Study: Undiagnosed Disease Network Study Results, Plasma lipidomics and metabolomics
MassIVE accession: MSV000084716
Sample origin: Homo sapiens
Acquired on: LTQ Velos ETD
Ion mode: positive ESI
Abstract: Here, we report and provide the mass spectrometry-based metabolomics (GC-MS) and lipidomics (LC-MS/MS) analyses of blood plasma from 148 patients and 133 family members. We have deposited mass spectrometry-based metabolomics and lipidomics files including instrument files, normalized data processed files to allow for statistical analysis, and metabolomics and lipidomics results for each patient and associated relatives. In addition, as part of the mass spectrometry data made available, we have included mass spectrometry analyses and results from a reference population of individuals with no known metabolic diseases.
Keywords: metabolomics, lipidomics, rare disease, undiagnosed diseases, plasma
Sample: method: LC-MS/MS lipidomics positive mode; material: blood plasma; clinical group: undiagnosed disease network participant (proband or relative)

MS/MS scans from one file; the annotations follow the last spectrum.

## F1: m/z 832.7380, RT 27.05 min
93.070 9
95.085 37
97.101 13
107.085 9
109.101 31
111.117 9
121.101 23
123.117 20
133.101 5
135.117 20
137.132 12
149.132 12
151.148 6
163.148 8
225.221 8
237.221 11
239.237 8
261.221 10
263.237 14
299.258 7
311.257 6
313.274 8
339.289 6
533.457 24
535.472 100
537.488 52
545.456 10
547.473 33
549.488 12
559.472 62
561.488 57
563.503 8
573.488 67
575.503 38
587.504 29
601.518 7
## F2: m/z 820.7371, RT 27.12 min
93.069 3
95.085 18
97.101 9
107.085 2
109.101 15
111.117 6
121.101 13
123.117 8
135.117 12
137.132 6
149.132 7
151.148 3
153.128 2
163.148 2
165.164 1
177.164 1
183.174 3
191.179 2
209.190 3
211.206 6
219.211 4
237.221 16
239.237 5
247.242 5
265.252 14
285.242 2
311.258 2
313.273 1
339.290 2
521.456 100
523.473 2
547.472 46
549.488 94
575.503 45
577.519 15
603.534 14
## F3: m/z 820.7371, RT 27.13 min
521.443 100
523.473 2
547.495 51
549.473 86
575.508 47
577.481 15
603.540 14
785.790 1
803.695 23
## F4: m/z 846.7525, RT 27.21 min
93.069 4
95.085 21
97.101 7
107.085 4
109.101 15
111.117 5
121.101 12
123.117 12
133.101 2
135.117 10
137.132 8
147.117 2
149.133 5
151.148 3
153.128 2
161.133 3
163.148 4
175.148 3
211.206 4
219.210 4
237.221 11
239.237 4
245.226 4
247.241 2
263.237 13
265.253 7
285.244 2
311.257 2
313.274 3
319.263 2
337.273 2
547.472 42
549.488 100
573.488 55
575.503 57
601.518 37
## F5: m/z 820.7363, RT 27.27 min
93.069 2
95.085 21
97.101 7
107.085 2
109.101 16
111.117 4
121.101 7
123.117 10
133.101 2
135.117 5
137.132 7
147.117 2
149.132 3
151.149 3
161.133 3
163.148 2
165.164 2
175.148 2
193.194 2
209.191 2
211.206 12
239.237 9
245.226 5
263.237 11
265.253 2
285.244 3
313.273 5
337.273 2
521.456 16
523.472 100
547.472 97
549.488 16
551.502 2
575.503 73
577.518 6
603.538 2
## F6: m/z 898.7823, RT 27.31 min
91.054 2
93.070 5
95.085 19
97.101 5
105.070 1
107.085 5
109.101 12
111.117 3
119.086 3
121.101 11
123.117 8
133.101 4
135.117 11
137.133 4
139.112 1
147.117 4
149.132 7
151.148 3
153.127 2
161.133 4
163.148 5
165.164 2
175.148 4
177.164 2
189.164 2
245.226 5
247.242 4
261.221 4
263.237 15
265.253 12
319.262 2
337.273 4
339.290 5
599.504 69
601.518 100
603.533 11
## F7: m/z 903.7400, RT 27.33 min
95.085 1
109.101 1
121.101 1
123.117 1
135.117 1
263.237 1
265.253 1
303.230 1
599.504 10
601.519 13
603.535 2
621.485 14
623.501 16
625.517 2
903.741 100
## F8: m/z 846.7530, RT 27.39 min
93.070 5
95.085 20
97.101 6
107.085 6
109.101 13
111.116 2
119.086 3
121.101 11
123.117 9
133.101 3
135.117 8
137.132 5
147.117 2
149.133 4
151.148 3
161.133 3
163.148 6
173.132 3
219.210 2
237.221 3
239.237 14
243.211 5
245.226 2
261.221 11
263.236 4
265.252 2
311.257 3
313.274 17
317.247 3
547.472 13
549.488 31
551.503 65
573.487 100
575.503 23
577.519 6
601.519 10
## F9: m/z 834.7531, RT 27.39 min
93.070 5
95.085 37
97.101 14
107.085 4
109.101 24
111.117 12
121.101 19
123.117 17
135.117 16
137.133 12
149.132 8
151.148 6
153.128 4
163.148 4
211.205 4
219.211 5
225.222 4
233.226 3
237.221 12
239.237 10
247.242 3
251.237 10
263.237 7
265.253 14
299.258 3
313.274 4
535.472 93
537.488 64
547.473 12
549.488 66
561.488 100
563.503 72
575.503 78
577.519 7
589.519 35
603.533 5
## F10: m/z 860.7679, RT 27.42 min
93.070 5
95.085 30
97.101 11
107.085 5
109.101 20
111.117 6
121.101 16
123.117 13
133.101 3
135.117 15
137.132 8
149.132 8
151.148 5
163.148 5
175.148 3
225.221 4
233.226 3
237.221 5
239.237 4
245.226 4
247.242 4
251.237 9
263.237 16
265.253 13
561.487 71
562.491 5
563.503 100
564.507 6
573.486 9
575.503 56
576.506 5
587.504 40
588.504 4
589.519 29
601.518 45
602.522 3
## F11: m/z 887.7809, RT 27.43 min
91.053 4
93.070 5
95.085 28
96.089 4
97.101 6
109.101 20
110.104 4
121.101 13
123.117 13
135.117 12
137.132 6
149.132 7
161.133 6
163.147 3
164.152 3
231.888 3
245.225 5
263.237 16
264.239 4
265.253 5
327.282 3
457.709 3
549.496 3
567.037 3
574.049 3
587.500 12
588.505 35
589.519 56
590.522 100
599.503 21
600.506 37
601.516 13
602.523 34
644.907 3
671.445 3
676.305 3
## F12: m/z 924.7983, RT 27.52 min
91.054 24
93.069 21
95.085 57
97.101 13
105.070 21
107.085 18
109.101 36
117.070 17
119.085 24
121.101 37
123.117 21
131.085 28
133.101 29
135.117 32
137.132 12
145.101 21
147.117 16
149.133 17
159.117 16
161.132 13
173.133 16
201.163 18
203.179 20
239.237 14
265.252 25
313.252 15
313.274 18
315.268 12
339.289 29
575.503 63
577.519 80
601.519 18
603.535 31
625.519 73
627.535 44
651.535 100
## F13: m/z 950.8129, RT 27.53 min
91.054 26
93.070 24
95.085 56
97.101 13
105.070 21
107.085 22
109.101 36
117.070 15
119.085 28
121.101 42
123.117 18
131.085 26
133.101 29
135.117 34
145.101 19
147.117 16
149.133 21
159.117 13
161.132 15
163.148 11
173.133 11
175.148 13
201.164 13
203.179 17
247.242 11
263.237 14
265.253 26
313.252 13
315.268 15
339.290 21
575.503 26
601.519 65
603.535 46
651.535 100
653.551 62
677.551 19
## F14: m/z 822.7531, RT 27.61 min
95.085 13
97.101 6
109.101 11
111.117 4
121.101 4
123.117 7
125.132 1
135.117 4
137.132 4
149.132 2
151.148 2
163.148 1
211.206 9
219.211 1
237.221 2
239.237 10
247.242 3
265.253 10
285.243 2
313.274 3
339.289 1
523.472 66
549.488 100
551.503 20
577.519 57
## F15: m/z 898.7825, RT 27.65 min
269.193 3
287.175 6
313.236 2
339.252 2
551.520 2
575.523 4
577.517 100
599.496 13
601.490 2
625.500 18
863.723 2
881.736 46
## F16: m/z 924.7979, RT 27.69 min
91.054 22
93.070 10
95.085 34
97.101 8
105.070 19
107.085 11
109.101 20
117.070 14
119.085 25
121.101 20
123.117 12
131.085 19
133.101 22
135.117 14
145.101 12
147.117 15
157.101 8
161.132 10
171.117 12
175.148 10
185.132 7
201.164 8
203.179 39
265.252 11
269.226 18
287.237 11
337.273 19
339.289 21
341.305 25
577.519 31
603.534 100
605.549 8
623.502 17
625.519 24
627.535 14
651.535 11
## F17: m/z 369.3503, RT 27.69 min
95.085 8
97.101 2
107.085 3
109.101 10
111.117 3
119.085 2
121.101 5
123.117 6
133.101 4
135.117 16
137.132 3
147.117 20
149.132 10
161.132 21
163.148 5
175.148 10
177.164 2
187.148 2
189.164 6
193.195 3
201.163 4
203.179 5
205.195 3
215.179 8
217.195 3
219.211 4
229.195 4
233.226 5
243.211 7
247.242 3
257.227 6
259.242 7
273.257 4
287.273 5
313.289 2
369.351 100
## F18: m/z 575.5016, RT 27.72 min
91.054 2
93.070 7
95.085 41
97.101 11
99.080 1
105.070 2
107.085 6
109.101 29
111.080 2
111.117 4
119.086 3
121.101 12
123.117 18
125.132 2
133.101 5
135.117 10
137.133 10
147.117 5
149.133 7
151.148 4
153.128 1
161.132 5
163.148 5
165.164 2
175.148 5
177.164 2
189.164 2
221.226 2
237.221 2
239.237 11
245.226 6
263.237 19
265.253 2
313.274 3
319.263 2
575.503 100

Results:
F1 (832.7380): Lipid: TG 49:3 (C52H94O6, [M+NH4]+).
Peak assignments: 601.518: C39H69O4+; 587.504: C38H67O4+; 575.503: C37H67O4+; 573.488: C37H65O4+; 563.503: C36H67O4+; 561.488: C36H65O4+; 559.472: C36H63O4+; 549.488: C35H65O4+; 547.473: C35H63O4+; 545.456: C35H61O4+; 537.488: C34H65O4+; 535.472: C34H63O4+; 533.457: C34H61O4+; 339.289: C21H39O3+; 313.274: C19H37O3+; 311.257: C19H35O3+; 299.258: C18H35O3+; 263.237: C18H31O+; 261.221: C18H29O+; 239.237: C16H31O+; 237.221: C16H29O+; 225.221: C15H29O+; 163.148: C12H19+; 151.148: C11H19+; 149.132: C11H17+; 137.132: C10H17+; 135.117: C10H15+; 133.101: C10H13+; 123.117: C9H15+; 121.101: C9H13+; 111.117: C8H15+; 109.101: C8H13+; 107.085: C8H11+; 97.101: C7H13+; 95.085: C7H11+; 93.070: C7H9+
F2 (820.7371): Level 3: TG 48:2 | C51H94O6 | [M+NH4]+.
Peak assignments: 603.534: C39H71O4+; 577.519: C37H69O4+; 575.503: C37H67O4+; 549.488: C35H65O4+; 547.472: C35H63O4+; 521.456: C33H61O4+; 265.252: C18H33O+; 247.242: C18H31+; 239.237: C16H31O+; 237.221: C16H29O+; 219.211: C16H27+; 211.206: C14H27O+; 149.132: C11H17+; 137.132: C10H17+; 135.117: C10H15+; 123.117: C9H15+; 121.101: C9H13+; 111.117: C8H15+; 109.101: C8H13+; 97.101: C7H13+; 95.085: C7H11+
F3 (820.7371): Composition C51H98NO6+; not identified further.
Peak assignments: 577.481: C36H65O5+; 549.473: C34H63NO4+•; 547.495: C32H67O6+; 521.443: C32H59NO4+•
F4 (846.7525): triacylglycerol; TG 50:3; C53H96O6; [M+NH4]+.
Peak assignments: 601.518: C39H69O4+; 575.503: C37H67O4+; 573.488: C37H65O4+; 549.488: C35H65O4+; 547.472: C35H63O4+; 265.253: C18H33O+; 263.237: C18H31O+; 245.226: C18H29+; 239.237: C16H31O+; 237.221: C16H29O+; 211.206: C14H27O+; 149.133: C11H17+; 137.132: C10H17+; 135.117: C10H15+; 123.117: C9H15+; 121.101: C9H13+; 111.117: C8H15+; 109.101: C8H13+; 107.085: C8H11+; 97.101: C7H13+; 95.085: C7H11+; 93.069: C7H9+
F5 (820.7363): triacylglycerol; TG 48:2; C51H94O6; [M+NH4]+.
Peak assignments: 577.518: C37H69O4+; 575.503: C37H67O4+; 549.488: C35H65O4+; 547.472: C35H63O4+; 523.472: C33H63O4+; 521.456: C33H61O4+; 313.273: C19H37O3+; 263.237: C18H31O+; 245.226: C18H29+; 239.237: C16H31O+; 211.206: C14H27O+; 137.132: C10H17+; 135.117: C10H15+; 123.117: C9H15+; 121.101: C9H13+; 111.117: C8H15+; 109.101: C8H13+; 97.101: C7H13+; 95.085: C7H11+
F6 (898.7823): triacylglycerol; TG 54:5; C57H100O6; [M+NH4]+.
Peak assignments: 603.533: C39H71O4+; 601.518: C39H69O4+; 599.504: C39H67O4+; 339.290: C21H39O3+; 337.273: C21H37O3+; 265.253: C18H33O+; 263.237: C18H31O+; 247.242: C18H31+; 245.226: C18H29+; 163.148: C12H19+; 161.133: C12H17+; 149.132: C11H17+; 137.133: C10H17+; 135.117: C10H15+; 123.117: C9H15+; 121.101: C9H13+; 109.101: C8H13+; 107.085: C8H11+; 97.101: C7H13+; 95.085: C7H11+; 93.070: C7H9+
F7 (903.7400): C57H100NaO6+; most likely C57H100O6 as [M+Na]+. No structure assigned. Likely class: Glycerolipids.
Peak assignments: 903.741: C57H100NaO6+ (precursor); 603.535: C39H71O4+; 601.519: C39H69O4+; 599.504: C39H67O4+; 303.230: C18H32NaO2+; 265.253: C18H33O+; 263.237: C18H31O+; 135.117: C10H15+; 121.101: C9H13+; 109.101: C8H13+; 95.085: C7H11+
F8 (846.7530): [M+NH4]+ of TG 50:3, C53H96O6 (rule-based lipid annotation).
Peak assignments: 601.519: C39H69O4+; 577.519: C37H69O4+; 575.503: C37H67O4+; 573.487: C37H65O4+; 551.503: C35H67O4+; 549.488: C35H65O4+; 547.472: C35H63O4+; 313.274: C19H37O3+; 263.236: C18H31O+; 261.221: C18H29O+; 243.211: C18H27+; 239.237: C16H31O+; 163.148: C12H19+; 149.133: C11H17+; 137.132: C10H17+; 135.117: C10H15+; 123.117: C9H15+; 121.101: C9H13+; 109.101: C8H13+; 107.085: C8H11+; 97.101: C7H13+; 95.085: C7H11+; 93.070: C7H9+
F9 (834.7531): [M+NH4]+ of TG 49:2, C52H96O6 (rule-based lipid annotation).
Peak assignments: 603.533: C39H71O4+; 589.519: C38H69O4+; 577.519: C37H69O4+; 575.503: C37H67O4+; 563.503: C36H67O4+; 561.488: C36H65O4+; 549.488: C35H65O4+; 547.473: C35H63O4+; 537.488: C34H65O4+; 535.472: C34H63O4+; 265.253: C18H33O+; 263.237: C18H31O+; 251.237: C17H31O+; 239.237: C16H31O+; 237.221: C16H29O+; 225.222: C15H29O+; 219.211: C16H27+; 211.205: C14H27O+; 151.148: C11H19+; 149.132: C11H17+; 137.133: C10H17+; 135.117: C10H15+; 123.117: C9H15+; 121.101: C9H13+; 111.117: C8H15+; 109.101: C8H13+; 107.085: C8H11+; 97.101: C7H13+; 95.085: C7H11+; 93.070: C7H9+
F10 (860.7679): Level 3: TG 51:3 | C54H98O6 | [M+NH4]+.
Peak assignments: 601.518: C39H69O4+; 589.519: C38H69O4+; 587.504: C38H67O4+; 575.503: C37H67O4+; 573.486: C37H65O4+; 563.503: C36H67O4+; 561.487: C36H65O4+; 265.253: C18H33O+; 263.237: C18H31O+; 251.237: C17H31O+; 245.226: C18H29+; 237.221: C16H29O+; 225.221: C15H29O+; 163.148: C12H19+; 151.148: C11H19+; 149.132: C11H17+; 137.132: C10H17+; 135.117: C10H15+; 123.117: C9H15+; 121.101: C9H13+; 111.117: C8H15+; 109.101: C8H13+; 107.085: C8H11+; 97.101: C7H13+; 95.085: C7H11+; 93.070: C7H9+
F11 (887.7809): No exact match. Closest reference: TG 51:4 ([M+NH4]+ 858.7545), shifted by +29.0265 (+CH3N). That gives C55H99NO6 ([M+NH4]+). The scaffold is a hypothesis.
Peak assignments: 599.503: C39H67O4+; 587.500: C33H67N2O6+; 265.253: C18H33O+; 263.237: C18H31O+; 163.147: C12H19+; 161.133: C12H17+; 149.132: C11H17+; 137.132: C10H17+; 135.117: C10H15+; 123.117: C9H15+; 121.101: C9H13+; 109.101: C8H13+; 97.101: C7H13+; 95.085: C7H11+; 93.070: C7H9+; 91.053: C7H7+
F12 (924.7983): [M+NH4]+ of TG 56:6, C59H102O6 (rule-based lipid annotation).
Peak assignments: 651.535: C43H71O4+; 627.535: C41H71O4+; 625.519: C41H69O4+; 603.535: C39H71O4+; 601.519: C39H69O4+; 577.519: C37H69O4+; 575.503: C37H67O4+; 339.289: C21H39O3+; 315.268: C22H35O+; 313.274: C19H37O3+; 313.252: C22H33O+; 265.252: C18H33O+; 239.237: C16H31O+; 203.179: C15H23+; 201.163: C15H21+; 173.133: C13H17+; 161.132: C12H17+; 159.117: C12H15+; 149.133: C11H17+; 147.117: C11H15+; 145.101: C11H13+; 137.132: C10H17+; 135.117: C10H15+; 133.101: C10H13+; 131.085: C10H11+; 123.117: C9H15+; 121.101: C9H13+; 119.085: C9H11+; 117.070: C9H9+; 109.101: C8H13+; 107.085: C8H11+; 105.070: C8H9+; 97.101: C7H13+; 95.085: C7H11+; 93.069: C7H9+; 91.054: C7H7+
F13 (950.8129): Level 3: TG 58:7 | C61H104O6 | [M+NH4]+.
Peak assignments: 677.551: C45H73O4+; 653.551: C43H73O4+; 651.535: C43H71O4+; 603.535: C39H71O4+; 601.519: C39H69O4+; 575.503: C37H67O4+; 339.290: C21H39O3+; 315.268: C22H35O+; 313.252: C22H33O+; 265.253: C18H33O+; 263.237: C18H31O+; 247.242: C18H31+; 203.179: C15H23+; 201.164: C15H21+; 175.148: C13H19+; 173.133: C13H17+; 163.148: C12H19+; 161.132: C12H17+; 159.117: C12H15+; 149.133: C11H17+; 147.117: C11H15+; 145.101: C11H13+; 135.117: C10H15+; 133.101: C10H13+; 131.085: C10H11+; 123.117: C9H15+; 121.101: C9H13+; 119.085: C9H11+; 117.070: C9H9+; 109.101: C8H13+; 107.085: C8H11+; 105.070: C8H9+; 97.101: C7H13+; 95.085: C7H11+; 93.070: C7H9+; 91.054: C7H7+
F14 (822.7531): [M+NH4]+ of TG 48:1, C51H96O6 (rule-based lipid annotation).
Peak assignments: 577.519: C37H69O4+; 551.503: C35H67O4+; 549.488: C35H65O4+; 523.472: C33H63O4+; 265.253: C18H33O+; 239.237: C16H31O+; 211.206: C14H27O+; 135.117: C10H15+; 123.117: C9H15+; 121.101: C9H13+; 109.101: C8H13+; 97.101: C7H13+; 95.085: C7H11+
F15 (898.7825): Tentative composition C57H104NO6+.
Peak assignments: 577.517: C37H69O4+; 575.523: C34H71O6+
F16 (924.7979): Level 3: TG 56:6 | C59H102O6 | [M+NH4]+.
Peak assignments: 651.535: C43H71O4+; 627.535: C41H71O4+; 625.519: C41H69O4+; 623.502: C41H67O4+; 605.549: C39H73O4+; 603.534: C39H71O4+; 577.519: C37H69O4+; 341.305: C21H41O3+; 339.289: C21H39O3+; 337.273: C21H37O3+; 287.237: C20H31O+; 269.226: C20H29+; 265.252: C18H33O+; 203.179: C15H23+; 201.164: C15H21+; 185.132: C14H17+; 175.148: C13H19+; 171.117: C13H15+; 161.132: C12H17+; 157.101: C12H13+; 147.117: C11H15+; 145.101: C11H13+; 135.117: C10H15+; 133.101: C10H13+; 131.085: C10H11+; 123.117: C9H15+; 121.101: C9H13+; 119.085: C9H11+; 117.070: C9H9+; 109.101: C8H13+; 107.085: C8H11+; 105.070: C8H9+; 97.101: C7H13+; 95.085: C7H11+; 93.070: C7H9+; 91.054: C7H7+
F17 (369.3503): Composition C27H45+; not identified further. Likely class: Steroids and steroid derivatives.
Peak assignments: 369.351: C27H45+ (precursor); 313.289: C23H37+; 287.273: C21H35+; 273.257: C20H33+; 259.242: C19H31+; 257.227: C19H29+; 247.242: C18H31+; 243.211: C18H27+; 233.226: C17H29+; 229.195: C17H25+; 219.211: C16H27+; 217.195: C16H25+; 215.179: C16H23+; 205.195: C15H25+; 203.179: C15H23+; 201.163: C15H21+; 193.195: C14H25+; 189.164: C14H21+; 187.148: C14H19+; 177.164: C13H21+; 175.148: C13H19+; 163.148: C12H19+; 161.132: C12H17+; 149.132: C11H17+; 147.117: C11H15+; 137.132: C10H17+; 135.117: C10H15+; 133.101: C10H13+; 123.117: C9H15+; 121.101: C9H13+; 119.085: C9H11+; 111.117: C8H15+; 109.101: C8H13+; 107.085: C8H11+; 97.101: C7H13+; 95.085: C7H11+
F18 (575.5016): Composition C37H67O4+; not identified further. Likely class: Glycerolipids.
Peak assignments: 575.503: C37H67O4+ (precursor); 319.263: C21H35O2+; 313.274: C19H37O3+; 265.253: C18H33O+; 263.237: C18H31O+; 245.226: C18H29+; 239.237: C16H31O+; 237.221: C16H29O+; 221.226: C16H29+; 189.164: C14H21+; 177.164: C13H21+; 175.148: C13H19+; 165.164: C12H21+; 163.148: C12H19+; 161.132: C12H17+; 151.148: C11H19+; 149.133: C11H17+; 147.117: C11H15+; 137.133: C10H17+; 135.117: C10H15+; 133.101: C10H13+; 125.132: C9H17+; 123.117: C9H15+; 121.101: C9H13+; 119.086: C9H11+; 111.117: C8H15+; 111.080: C7H11O+; 109.101: C8H13+; 107.085: C8H11+; 105.070: C8H9+; 97.101: C7H13+; 95.085: C7H11+; 93.070: C7H9+; 91.054: C7H7+
